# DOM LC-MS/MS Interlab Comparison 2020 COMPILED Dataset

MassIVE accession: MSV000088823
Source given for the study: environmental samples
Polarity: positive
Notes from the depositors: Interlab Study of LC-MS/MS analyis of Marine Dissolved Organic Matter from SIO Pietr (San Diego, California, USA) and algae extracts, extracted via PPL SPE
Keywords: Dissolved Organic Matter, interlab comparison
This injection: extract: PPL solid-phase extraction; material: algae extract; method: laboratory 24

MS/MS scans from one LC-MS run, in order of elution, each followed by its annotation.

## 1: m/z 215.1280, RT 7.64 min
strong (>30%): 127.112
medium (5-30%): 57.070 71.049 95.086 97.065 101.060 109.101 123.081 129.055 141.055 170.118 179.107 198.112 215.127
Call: Ion formula C11H19O4+; adduct and structure open. (p = 0.96).
Peak assignments: 57.070 C4H9+; 71.049 C4H7O+; 95.086 C7H11+; 97.065 C6H9O+; 101.060 C5H9O2+; 109.101 C8H13+; 123.081 C8H11O+ loss of C3H8O3; 127.112 C8H15O+ loss of C3H4O3; 129.055 C6H9O3+ loss of C5H10O; 141.055 C7H9O3+ loss of C4H10O; 179.107 C11H15O2+ loss of 2 H2O; 215.127 C11H19O4+ precursor

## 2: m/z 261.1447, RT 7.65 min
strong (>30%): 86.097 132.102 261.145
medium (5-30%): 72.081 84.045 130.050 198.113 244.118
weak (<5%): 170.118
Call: [M+H]+, C11H20N2O5, CC(C)CC(N=C(O)CCC(N)C(=O)O)C(=O)O, gamma-Glutamylleucine [level 2] Regioisomers cannot be ruled out by MS2. Class: Carboxylic acids and derivatives.
Peak assignments: 84.045 C4H6NO+; 86.097 C5H12N+; 130.050 C5H8NO3+; 132.102 C6H14NO2+; 170.118 C9H16NO2+ loss of C2H5NO3; 198.113 C10H16NO3+ loss of CH5NO2; 244.118 C11H18NO5+ loss of NH3; 261.145 C11H21N2O5+ precursor

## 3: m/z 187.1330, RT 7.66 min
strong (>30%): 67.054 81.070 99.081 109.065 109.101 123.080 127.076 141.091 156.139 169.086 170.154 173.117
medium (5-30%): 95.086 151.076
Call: Likely formula C10H18O3 ([M+H]+, ion C10H19O3+). (p = 0.95).
Peak assignments: 67.054 C5H7+; 81.070 C6H9+; 95.086 C7H11+ loss of C3H8O3; 99.081 C6H11O+ loss of C4H8O2; 109.065 C7H9O+ loss of C3H10O2; 109.101 C8H13+ loss of C2H6O3; 123.080 C8H11O+ loss of C2H8O2; 127.076 C7H11O2+ loss of C3H8O; 141.091 C8H13O2+ loss of C2H6O; 173.117 C9H17O3+ loss of CH2

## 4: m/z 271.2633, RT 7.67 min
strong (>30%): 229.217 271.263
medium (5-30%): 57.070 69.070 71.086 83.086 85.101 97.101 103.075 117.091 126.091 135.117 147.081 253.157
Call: Likely formula C17H34O2 ([M+H]+, ion C17H35O2+). (p = 0.93).
Chance of each structure for C17H34O2 [M+H]+: Isopropyl myristate, CCCCCCCCCCCCCC(=O)OC(C)C 19%; Propyl tetradecanoate, CCCCCCCCCCCCCC(=O)OCCC 6%; other 75%
Peak assignments: 57.070 C4H9+; 69.070 C5H9+; 71.086 C5H11+; 83.086 C6H11+; 85.101 C6H13+; 97.101 C7H13+; 103.075 C5H11O2+; 117.091 C6H13O2+; 135.117 C10H15+; 229.217 C14H29O2+ loss of C3H6; 271.263 C17H35O2+ precursor

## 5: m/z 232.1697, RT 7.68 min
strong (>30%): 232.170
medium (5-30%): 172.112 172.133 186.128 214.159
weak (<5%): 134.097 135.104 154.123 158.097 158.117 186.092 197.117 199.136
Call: Likely formula C15H21NO ([M+H]+, ion C15H22NO+). (p = 0.90).
Peak assignments: 134.097 C9H12N+ loss of C6H10O; 154.123 C9H16NO+ loss of C6H6; 158.097 C11H12N+ loss of C4H10O; 172.112 C12H14N+ loss of C3H8O; 186.128 C13H16N+ loss of C2H6O; 214.159 C15H20N+ loss of H2O; 232.170 C15H22NO+ precursor

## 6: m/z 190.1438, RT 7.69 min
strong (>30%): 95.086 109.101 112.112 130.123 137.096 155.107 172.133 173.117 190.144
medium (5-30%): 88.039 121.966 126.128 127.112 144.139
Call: Ion formula C9H20NO3+; adduct and structure open. (p = 1.00).
Peak assignments: 88.039 C3H6NO2+; 95.086 C7H11+ loss of C2H9NO3; 109.101 C8H13+ loss of CH7NO3; 112.112 C7H14N+ loss of C2H6O3; 126.128 C8H16N+ loss of CH2O2 + H2O; 127.112 C8H15O+ loss of CH5NO2; 130.123 C7H16NO+ loss of C2H4O2; 137.096 C9H13O+ loss of 2 H2O + NH3; 144.139 C8H18NO+ loss of CH2O2; 155.107 C9H15O2+ loss of H2O + NH3; 172.133 C9H18NO2+ loss of H2O; 173.117 C9H17O3+ loss of NH3; 190.144 C9H20NO3+ precursor

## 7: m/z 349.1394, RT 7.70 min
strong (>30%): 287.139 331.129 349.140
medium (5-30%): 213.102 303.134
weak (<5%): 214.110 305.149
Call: Likely formula C17H20N2O6 ([M+H]+, ion C17H21N2O6+). (p = 0.86).
Peak assignments: 213.102 C13H13N2O+; 287.139 C16H19N2O3+ loss of CH2O3; 303.134 C16H19N2O4+ loss of CH2O2; 331.129 C17H19N2O5+ loss of H2O; 349.140 C17H21N2O6+ precursor

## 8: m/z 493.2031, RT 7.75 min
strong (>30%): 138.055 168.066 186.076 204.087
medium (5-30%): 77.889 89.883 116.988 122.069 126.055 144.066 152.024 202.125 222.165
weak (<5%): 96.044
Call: Ion formula C20H33N2O12+; adduct and structure open. Class: Organooxygen compounds. (p = 1.00).
Peak assignments: 96.044 C5H6NO+; 126.055 C6H8NO2+; 138.055 C7H8NO2+; 144.066 C6H10NO3+; 168.066 C8H10NO3+; 186.076 C8H12NO4+; 204.087 C8H14NO5+

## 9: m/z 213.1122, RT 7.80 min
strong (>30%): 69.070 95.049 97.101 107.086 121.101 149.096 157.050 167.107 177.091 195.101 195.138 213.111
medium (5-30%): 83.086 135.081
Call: Ion formula C11H17O4+; adduct and structure open. (p = 1.00).
Peak assignments: 69.070 C5H9+; 83.086 C6H11+; 95.049 C6H7O+; 97.101 C7H13+; 107.086 C8H11+; 135.081 C9H11O+ loss of C2H6O3; 149.096 C10H13O+ loss of CH2O2 + H2O; 157.050 C7H9O4+ loss of C4H8; 167.107 C10H15O2+ loss of CH2O2; 177.091 C11H13O2+ loss of 2 H2O; 213.111 C11H17O4+ precursor

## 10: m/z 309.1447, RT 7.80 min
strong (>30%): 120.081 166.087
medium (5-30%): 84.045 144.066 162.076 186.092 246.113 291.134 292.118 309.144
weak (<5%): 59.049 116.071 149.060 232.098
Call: Likely formula C15H20N2O5 ([M+H]+, ion C15H21N2O5+). (p = 0.99).
Chance of each structure for C15H20N2O5 [M+H]+: COC(=O)C(N)CCC(=O)NC(Cc1ccccc1)C(=O)O (in silico) 16%; other 84%
Peak assignments: 84.045 C4H6NO+; 120.081 C8H10N+; 144.066 C6H10NO3+; 149.060 C9H9O2+; 162.076 C6H12NO4+; 166.087 C9H12NO2+; 186.092 C12H12NO+; 246.113 C14H16NO3+ loss of CH5NO2; 291.134 C15H19N2O4+ loss of H2O; 292.118 C15H18NO5+ loss of NH3; 309.144 C15H21N2O5+ precursor

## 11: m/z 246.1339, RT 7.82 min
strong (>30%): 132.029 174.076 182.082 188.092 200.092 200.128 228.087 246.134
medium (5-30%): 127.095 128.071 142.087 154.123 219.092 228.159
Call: Likely formula C11H19NO5 ([M+H]+, ion C11H20NO5+). Class: Carboxylic acids and derivatives. (p = 0.96).
Chance of each structure for C11H19NO5 [M+H]+: CC(=O)CC(NC(CC(C)C)C(=O)O)C(=O)O (in silico) 19%; CC(C)CC(C(=O)O)N1CC(O)CC1C(=O)O 7%; CC(=O)CC(C)NC(C(=O)O)C(C)OC(C)=O 4%; other 70%
Peak assignments: 128.071 C6H10NO2+; 132.029 C4H6NO4+; 142.087 C7H12NO2+; 154.123 C9H16NO+ loss of C2H4O4; 174.076 C7H12NO4+ loss of C4H8O; 182.082 C9H12NO3+ loss of C2H8O2; 188.092 C8H14NO4+ loss of C3H6O; 200.092 C9H14NO4+ loss of C2H6O; 200.128 C10H18NO3+ loss of CH2O2; 246.134 C11H20NO5+ precursor

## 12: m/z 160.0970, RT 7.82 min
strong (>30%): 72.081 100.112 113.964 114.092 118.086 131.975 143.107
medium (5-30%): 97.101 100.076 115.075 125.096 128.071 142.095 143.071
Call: Likely formula C7H13NO3 ([M+H]+, ion C7H14NO3+). (p = 0.99).
Peak assignments: 72.081 C4H10N+ loss of C3H4O3; 100.076 C5H10NO+ loss of C2H4O2; 114.092 C6H12NO+ loss of CH2O2; 115.075 C6H11O2+ loss of CH3NO; 118.086 C5H12NO2+ loss of C2H2O; 128.071 C6H10NO2+ loss of CH4O; 143.071 C7H11O3+ loss of NH3

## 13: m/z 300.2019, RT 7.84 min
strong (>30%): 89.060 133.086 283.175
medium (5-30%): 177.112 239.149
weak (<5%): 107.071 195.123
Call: C12H26O7, seen as [M+NH4]+; assigned to Hexaethylene glycol, OCCOCCOCCOCCOCCOCCO. Class: Organooxygen compounds. (p = 0.94).
Chance of each structure for C12H26O7 [M+NH4]+: Hexaethylene glycol, OCCOCCOCCOCCOCCOCCO 94%; other 6%
Peak assignments: 89.060 C4H9O2+ (*CCOCCO); 107.071 C4H11O3+ (*OCCOCCO); 133.086 C6H13O3+ (*CCOCCOCCO); 195.123 C8H19O5+ (*OCCOCCOCCOCCO); 239.149 C10H23O6+ (*OCCOCCOCCOCCOCCO); 283.175 C12H27O7+ loss of NH3

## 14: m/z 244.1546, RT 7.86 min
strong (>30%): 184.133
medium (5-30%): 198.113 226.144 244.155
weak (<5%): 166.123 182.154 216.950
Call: Ion formula C12H22NO4+; adduct and structure open. (p = 1.00).
Peak assignments: 166.123 C10H16NO+ loss of C2H6O3; 184.133 C10H18NO2+ loss of C2H4O2; 198.113 C10H16NO3+ loss of C2H6O; 226.144 C12H20NO3+ loss of H2O; 244.155 C12H22NO4+ precursor

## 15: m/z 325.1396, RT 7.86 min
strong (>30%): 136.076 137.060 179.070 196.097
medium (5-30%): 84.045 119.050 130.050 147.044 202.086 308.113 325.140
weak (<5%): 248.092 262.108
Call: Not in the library, but it fragments like Glutamyltyrosine (NC(CCC(=O)NC(Cc1ccc(O)cc1)C(=O)O)C(=O)O) offset by +14.0157 = +CH2. Formula C15H20N2O6, [M+H]+. Suggests one more CH2 (methylated form or homolog).
Peak assignments: 84.045 C4H6NO+; 119.050 C8H7O+; 130.050 C5H8NO3+; 136.076 C8H10NO+; 137.060 C8H9O2+; 147.044 C9H7O2+; 179.070 C10H11O3+; 196.097 C10H14NO3+; 202.086 C12H12NO2+; 248.092 C13H14NO4+ loss of C2H7NO2; 262.108 C14H16NO4+ loss of CH5NO2; 308.113 C15H18NO6+ loss of NH3; 325.140 C15H21N2O6+ precursor

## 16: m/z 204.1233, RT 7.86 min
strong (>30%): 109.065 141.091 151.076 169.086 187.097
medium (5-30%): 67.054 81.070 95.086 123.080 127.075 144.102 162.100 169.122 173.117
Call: Ion formula C9H18NO4+; adduct and structure open. (p = 1.00).
Peak assignments: 67.054 C5H7+; 81.070 C6H9+; 95.086 C7H11+; 109.065 C7H9O+ loss of C2H9NO3; 123.080 C8H11O+ loss of CH7NO3; 127.075 C7H11O2+ loss of C2H7NO2; 141.091 C8H13O2+ loss of CH5NO2; 151.076 C9H11O2+ loss of 2 H2O + NH3; 169.086 C9H13O3+ loss of H2O + NH3; 187.097 C9H15O4+ loss of NH3

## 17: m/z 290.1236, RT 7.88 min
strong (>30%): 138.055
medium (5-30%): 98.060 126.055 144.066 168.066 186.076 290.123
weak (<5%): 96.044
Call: Ion formula C12H20NO7+; adduct and structure open. (p = 1.00).
Peak assignments: 96.044 C5H6NO+; 98.060 C5H8NO+; 126.055 C6H8NO2+; 138.055 C7H8NO2+; 144.066 C6H10NO3+; 168.066 C8H10NO3+; 186.076 C8H12NO4+; 290.123 C12H20NO7+ precursor

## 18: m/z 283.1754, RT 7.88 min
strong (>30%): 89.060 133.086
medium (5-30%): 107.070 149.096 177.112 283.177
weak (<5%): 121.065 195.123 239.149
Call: Neutral formula C12H26O7 ([M+H]+); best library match Hexaethylene glycol, SMILES OCCOCCOCCOCCOCCOCCO. Co-elutes with 13, which gives this ion as a fragment: possibly formed in the source.
Peak assignments: 89.060 C4H9O2+ (*CCOCCO); 133.086 C6H13O3+ (*CCOCCOCCO); 177.112 C8H17O4+ (*CCOCCOCCOCCO); 195.123 C8H19O5+ (*OCCOCCOCCOCCO); 239.149 C10H23O6+ loss of C2H4O; 283.177 C12H27O7+ precursor

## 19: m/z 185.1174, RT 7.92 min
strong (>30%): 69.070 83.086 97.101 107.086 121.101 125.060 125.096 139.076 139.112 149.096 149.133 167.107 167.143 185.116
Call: Ion formula C10H17O3+; adduct and structure open. (p = 1.00).
Peak assignments: 69.070 C5H9+; 83.086 C6H11+; 97.101 C7H13+ loss of C3H4O3; 107.086 C8H11+ loss of C2H6O3; 125.060 C7H9O2+ loss of C3H8O; 125.096 C8H13O+ loss of C2H4O2; 139.076 C8H11O2+ loss of C2H6O; 139.112 C9H15O+ loss of CH2O2; 149.096 C10H13O+ loss of 2 H2O; 167.107 C10H15O2+ loss of H2O; 185.116 C10H17O3+ precursor

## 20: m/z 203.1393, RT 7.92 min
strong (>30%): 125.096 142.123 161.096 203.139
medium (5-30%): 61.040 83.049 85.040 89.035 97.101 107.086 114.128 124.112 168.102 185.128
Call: Ion formula C9H19N2O3+; adduct and structure open. (p = 1.00).
Peak assignments: 83.049 C5H7O+; 85.040 C3H5N2O+; 89.035 C2H5N2O2+; 97.101 C7H13+; 107.086 C8H11+ loss of CH8N2O3; 114.128 C7H16N+ loss of C2H3NO3; 124.112 C8H14N+ loss of CH5NO3; 125.096 C8H13O+ loss of CH6N2O2; 142.123 C8H16NO+ loss of CH3NO2; 168.102 C9H14NO2+ loss of H2O + NH3; 185.128 C9H17N2O2+ loss of H2O; 203.139 C9H19N2O3+ precursor

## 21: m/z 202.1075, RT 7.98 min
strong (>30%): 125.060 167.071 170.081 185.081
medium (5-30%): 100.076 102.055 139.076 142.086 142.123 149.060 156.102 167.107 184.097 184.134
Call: Ion formula C9H16NO4+; adduct and structure open. (p = 0.99).
Peak assignments: 100.076 C5H10NO+; 102.055 C4H8NO2+; 125.060 C7H9O2+ loss of C2H7NO2; 139.076 C8H11O2+ loss of CH5NO2; 142.086 C7H12NO2+ loss of C2H4O2; 149.060 C9H9O2+ loss of 2 H2O + NH3; 156.102 C8H14NO2+ loss of CH2O2; 167.071 C9H11O3+ loss of H2O + NH3; 170.081 C8H12NO3+ loss of CH4O; 184.097 C9H14NO3+ loss of H2O; 185.081 C9H13O4+ loss of NH3

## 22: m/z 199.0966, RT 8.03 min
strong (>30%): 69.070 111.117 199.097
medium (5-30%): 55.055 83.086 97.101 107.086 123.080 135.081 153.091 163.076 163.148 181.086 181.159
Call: Ion formula C10H15O4+; adduct and structure open. (p = 1.00).
Peak assignments: 55.055 C4H7+; 69.070 C5H9+; 83.086 C6H11+; 97.101 C7H13+; 107.086 C8H11+ loss of C2H4O4; 111.117 C8H15+ loss of C2O4; 123.080 C8H11O+ loss of C2H4O3; 135.081 C9H11O+ loss of CH2O2 + H2O; 153.091 C9H13O2+ loss of CH2O2; 163.076 C10H11O2+ loss of 2 H2O; 181.086 C10H13O3+ loss of H2O; 199.097 C10H15O4+ precursor

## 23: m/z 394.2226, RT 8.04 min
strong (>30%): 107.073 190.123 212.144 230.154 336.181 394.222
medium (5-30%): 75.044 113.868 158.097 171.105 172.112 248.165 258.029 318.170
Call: Ion formula C21H32NO6+; adduct and structure open. (p = 0.96).
Peak assignments: 75.044 C3H7O2+; 107.073 C7H9N+•; 158.097 C11H12N+; 171.105 C12H13N+•; 172.112 C12H14N+; 190.123 C12H16NO+; 212.144 C15H18N+; 230.154 C15H20NO+; 248.165 C15H22NO2+; 318.170 C18H24NO4+ loss of C3H8O2; 336.181 C18H26NO5+ loss of C3H6O; 394.222 C21H32NO6+ precursor

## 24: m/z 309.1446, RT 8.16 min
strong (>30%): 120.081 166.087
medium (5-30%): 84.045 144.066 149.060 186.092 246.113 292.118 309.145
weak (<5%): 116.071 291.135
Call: Likely formula C15H20N2O5 ([M+H]+, ion C15H21N2O5+). Class: Carboxylic acids and derivatives. (p = 0.99).
Chance of each structure for C15H20N2O5 [M+H]+: COC(=O)C(N)CCC(=O)NC(Cc1ccccc1)C(=O)O (in silico) 16%; other 84%
Peak assignments: 84.045 C4H6NO+; 120.081 C8H10N+; 144.066 C6H10NO3+; 149.060 C9H9O2+; 166.087 C9H12NO2+; 186.092 C12H12NO+; 246.113 C14H16NO3+ loss of CH5NO2; 292.118 C15H18NO5+ loss of NH3; 309.145 C15H21N2O5+ precursor

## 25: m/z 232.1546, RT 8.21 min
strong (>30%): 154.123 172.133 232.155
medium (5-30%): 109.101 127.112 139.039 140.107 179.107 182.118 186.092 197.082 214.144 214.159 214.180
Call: Ion formula C11H22NO4+; adduct and structure open. (p = 1.00).
Peak assignments: 109.101 C8H13+; 127.112 C8H15O+; 140.107 C8H14NO+ loss of C3H8O3; 154.123 C9H16NO+ loss of C2H6O3; 172.133 C9H18NO2+ loss of C2H4O2; 179.107 C11H15O2+ loss of 2 H2O + NH3; 182.118 C10H16NO2+ loss of CH6O2; 214.144 C11H20NO3+ loss of H2O; 232.155 C11H22NO4+ precursor

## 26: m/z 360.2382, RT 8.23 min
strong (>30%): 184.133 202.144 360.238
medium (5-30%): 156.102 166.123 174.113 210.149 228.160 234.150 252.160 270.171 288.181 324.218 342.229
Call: Likely formula C18H33NO6 ([M+H]+, ion C18H34NO6+). (p = 0.90).
Peak assignments: 156.102 C8H14NO2+; 166.123 C10H16NO+; 174.113 C8H16NO3+; 184.133 C10H18NO2+; 202.144 C10H20NO3+; 210.149 C12H20NO2+; 228.160 C12H22NO3+; 270.171 C14H24NO4+ loss of C4H10O2; 288.181 C14H26NO5+ loss of C4H8O; 324.218 C18H30NO4+ loss of 2 H2O; 342.229 C18H32NO5+ loss of H2O; 360.238 C18H34NO6+ precursor

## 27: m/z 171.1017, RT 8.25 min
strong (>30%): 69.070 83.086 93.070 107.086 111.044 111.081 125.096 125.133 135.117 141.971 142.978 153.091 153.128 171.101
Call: Ion formula C9H15O3+; adduct and structure open. (p = 1.00).
Peak assignments: 69.070 C5H9+; 83.086 C6H11+ loss of C3H4O3; 93.070 C7H9+ loss of C2H6O3; 107.086 C8H11+ loss of CH2O2 + H2O; 111.044 C6H7O2+ loss of C3H8O; 111.081 C7H11O+ loss of C2H4O2; 125.096 C8H13O+ loss of CH2O2; 153.091 C9H13O2+ loss of H2O; 171.101 C9H15O3+ precursor

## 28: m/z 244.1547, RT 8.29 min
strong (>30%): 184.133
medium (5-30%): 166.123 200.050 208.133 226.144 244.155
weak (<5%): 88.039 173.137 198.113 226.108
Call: Ion formula C12H22NO4+; adduct and structure open. (p = 1.00).
Peak assignments: 166.123 C10H16NO+ loss of C2H6O3; 184.133 C10H18NO2+ loss of C2H4O2; 198.113 C10H16NO3+ loss of C2H6O; 208.133 C12H18NO2+ loss of 2 H2O; 226.144 C12H20NO3+ loss of H2O; 244.155 C12H22NO4+ precursor

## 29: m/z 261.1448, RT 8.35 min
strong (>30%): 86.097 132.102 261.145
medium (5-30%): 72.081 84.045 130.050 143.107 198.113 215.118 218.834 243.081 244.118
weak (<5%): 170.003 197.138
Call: Likely formula C11H20N2O5 ([M+H]+, ion C11H21N2O5+). Class: Carboxylic acids and derivatives. (p = 0.96).
Chance of each structure for C11H20N2O5 [M+H]+: gamma-Glutamylleucine, CC(C)CC(NC(=O)CCC(N)C(=O)O)C(=O)O 30%; gamma-Glu-Ile, CCC(C)C(NC(=O)CCC(N)C(=O)O)C(=O)O 11%; other 59%
Peak assignments: 72.081 C4H10N+; 84.045 C4H6NO+; 86.097 C5H12N+; 130.050 C5H8NO3+; 132.102 C6H14NO2+; 143.107 C8H15O2+; 198.113 C10H16NO3+ loss of CH5NO2; 244.118 C11H18NO5+ loss of NH3; 261.145 C11H21N2O5+ precursor

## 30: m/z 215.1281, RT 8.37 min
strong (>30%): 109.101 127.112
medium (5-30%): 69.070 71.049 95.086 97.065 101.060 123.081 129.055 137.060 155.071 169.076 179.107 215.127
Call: Ion formula C11H19O4+; adduct and structure open. (p = 0.96).
Peak assignments: 69.070 C5H9+; 71.049 C4H7O+; 95.086 C7H11+; 97.065 C6H9O+; 101.060 C5H9O2+; 109.101 C8H13+; 123.081 C8H11O+ loss of C3H8O3; 127.112 C8H15O+ loss of C3H4O3; 129.055 C6H9O3+ loss of C5H10O; 137.060 C8H9O2+ loss of C3H10O2; 155.071 C8H11O3+ loss of C3H8O; 179.107 C11H15O2+ loss of 2 H2O; 215.127 C11H19O4+ precursor
